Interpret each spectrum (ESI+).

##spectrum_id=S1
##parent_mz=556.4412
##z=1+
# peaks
89.059(100) C4H9O2+
133.085(85) C6H13O3+
177.112(25) C8H17O4+
85.101(18) C6H13+
71.085(16) C5H11+
107.070(9) C4H11O3+
57.069(9) C4H9+
130.086(9)
117.090(7) C6H13O2+
87.043(5) C4H7O2+
97.101(5) C7H13+
73.064(5) C4H9O+
257.247(4) C16H33O2+
99.116(4)
//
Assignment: Composition C28H62NO9+; not identified further. Likely class: Organooxygen compounds. Estimated probability 1.00. tR 11.5 min.

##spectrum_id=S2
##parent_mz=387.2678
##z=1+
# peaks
387.266(100) C28H35O+ precursor
123.116(7) C9H15+
317.189(4) C23H25O+ (loss of C5H10)
95.085(3) C7H11+
372.243(3) C27H32O+•
369.259(3)
303.173(2) C22H23O+ (loss of C6H12)
83.085(2) C6H11+
105.070(2) C8H9+
109.101(2) C8H13+
275.178(2) C21H23+ (loss of C7H12O)
81.069(2) C6H9+
235.112(2)
275.142(2) C20H19O+ (loss of C8H16)
//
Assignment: The ion is best explained as C28H35O+. tR 11.4 min.

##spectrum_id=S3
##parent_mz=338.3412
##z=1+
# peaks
338.341(100) C22H44NO+ precursor
303.304(47) C22H39+ (loss of H2O + NH3)
321.314(44) C22H41O+ (loss of NH3)
97.101(30) C7H13+
83.085(22) C6H11+
135.116(21) C10H15+
111.116(20) C8H15+
149.132(18) C11H17+ (loss of C11H27NO)
114.091(16) C6H12NO+
128.106(15) C7H14NO+
95.085(15) C7H11+
109.101(13) C8H13+
163.148(13) C12H19+ (loss of C10H25NO)
123.116(12) C9H15+
//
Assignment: Likely formula C22H43NO ([M+H]+, ion C22H44NO+). Estimated probability 0.99. tR 11.7 min.

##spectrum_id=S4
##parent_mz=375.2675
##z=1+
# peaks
375.266(100) C27H35O+ precursor
264.150(17) C19H20O+•
265.156(8)
69.069(7) C5H9+
263.141(5) C19H19O+ (loss of C8H16)
249.127(4) C18H17O+ (loss of C9H18)
247.147(3) C19H19+ (loss of C8H16O)
111.116(3) C8H15+
95.085(2) C7H11+
360.242(2) C26H32O+•
357.253(2)
259.146(1) C20H19+ (loss of C7H16O)
261.163(1) C20H21+ (loss of C7H14O)
220.169(1)
//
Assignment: Best ion formula, uncertain: C27H35O+. Estimated probability 0.58. tR 11.7 min.

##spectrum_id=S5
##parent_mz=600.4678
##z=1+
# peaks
89.059(100) C4H9O2+
133.085(79) C6H13O3+
177.112(19) C8H17O4+
85.101(18) C6H13+
71.085(16) C5H11+
453.356(15) C27H49O5+ (loss of C3H17NO5)
130.086(13)
107.070(11) C4H11O3+
57.070(10) C4H9+
299.148(7) C15H23O6+
87.044(7) C4H7O2+
117.091(7) C6H13O2+
131.069(7) C6H11O3+
73.064(5) C4H9O+
//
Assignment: Composition C30H66NO10+; not identified further. Likely class: Organooxygen compounds. Estimated probability 1.00. tR 11.5 min.

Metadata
Source given for the study: environmental samples
Mass spectrometer: LTQ Orbitrap Elite
Extract: PPL solid-phase extraction
Method: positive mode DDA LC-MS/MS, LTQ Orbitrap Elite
Material: seawater dissolved organic matter
Setting: coastal pier, diel sampling
Title: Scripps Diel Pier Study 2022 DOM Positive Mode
